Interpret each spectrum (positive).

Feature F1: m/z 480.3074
mass = 81.067 | i = 5
mass = 97.062 | i = 5
mass = 111.117 | i = 5 | id = C8H15+
mass = 135.115 | i = 5 | id = C10H15+
mass = 239.137 | i = 5
mass = 245.222 | i = 6
mass = 257.193 | i = 5
mass = 291.935 | i = 7
mass = 306.278 | i = 5 | id = C20H36NO+
mass = 308.292 | i = 8 | id = C20H38NO+
mass = 337.274 | i = 100 | id = C21H37O3+
mass = 338.282 | i = 10 | id = C17H41NO3P+
mass = 339.288 | i = 69 | id = C21H39O3+
mass = 339.336 | i = 10
mass = 340.293 | i = 27
mass = 341.298 | i = 6
mass = 441.972 | i = 6
mass = 478.296 | i = 15
-> LPE 18:1, C23H46NO7P, [M+H]+; lysophosphatidylethanolamine by its class-specific fragments. Retention 406 s.

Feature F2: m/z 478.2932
mass = 147.112 | i = 4
mass = 309.298 | i = 4
mass = 337.272 | i = 100 | id = C21H37O3+
mass = 338.273 | i = 15
mass = 339.291 | i = 61 | id = C21H39O3+
mass = 340.289 | i = 12
mass = 359.951 | i = 4
mass = 452.880 | i = 6
mass = 478.295 | i = 8 | id = C23H45NO7P+ precursor
-> lysophosphatidylethanolamine; LPE 18:2; C23H44NO7P; [M+H]+. Retention 406 s.

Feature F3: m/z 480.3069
mass = 135.113 | i = 4
mass = 337.268 | i = 5
mass = 339.291 | i = 100 | id = C21H39O3+
mass = 340.295 | i = 16
mass = 480.307 | i = 16 | id = C23H47NO7P+ precursor
-> [M+H]+ of LPE 18:1, C23H46NO7P (rule-based lipid annotation). Retention 439 s.

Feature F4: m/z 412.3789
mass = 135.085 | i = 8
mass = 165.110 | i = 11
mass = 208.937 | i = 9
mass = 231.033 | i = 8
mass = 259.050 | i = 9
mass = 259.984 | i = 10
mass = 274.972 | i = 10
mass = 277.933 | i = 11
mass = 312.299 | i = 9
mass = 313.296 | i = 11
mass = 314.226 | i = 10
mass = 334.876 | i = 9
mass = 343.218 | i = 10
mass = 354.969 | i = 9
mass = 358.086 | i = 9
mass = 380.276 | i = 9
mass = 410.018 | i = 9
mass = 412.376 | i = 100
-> Not annotated. Retention 457 s.

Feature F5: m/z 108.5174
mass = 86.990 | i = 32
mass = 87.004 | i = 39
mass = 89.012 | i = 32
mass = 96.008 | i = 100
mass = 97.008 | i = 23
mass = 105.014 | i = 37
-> No confident match or formula. Retention 543 s.

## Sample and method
Organism or sample type: Homo sapiens
MS platform: maXis
Sample metadata: blank injection
Study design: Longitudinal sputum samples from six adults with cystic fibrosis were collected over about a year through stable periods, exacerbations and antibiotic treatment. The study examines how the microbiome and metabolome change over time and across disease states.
This injection: material: sputum; extract: ethyl acetate and methanol; method: Bruker maXis Impact II, C18 reversed-phase LC-MS/MS; clinical group: cystic fibrosis
Title: Longitudinal CF Sputum Samples
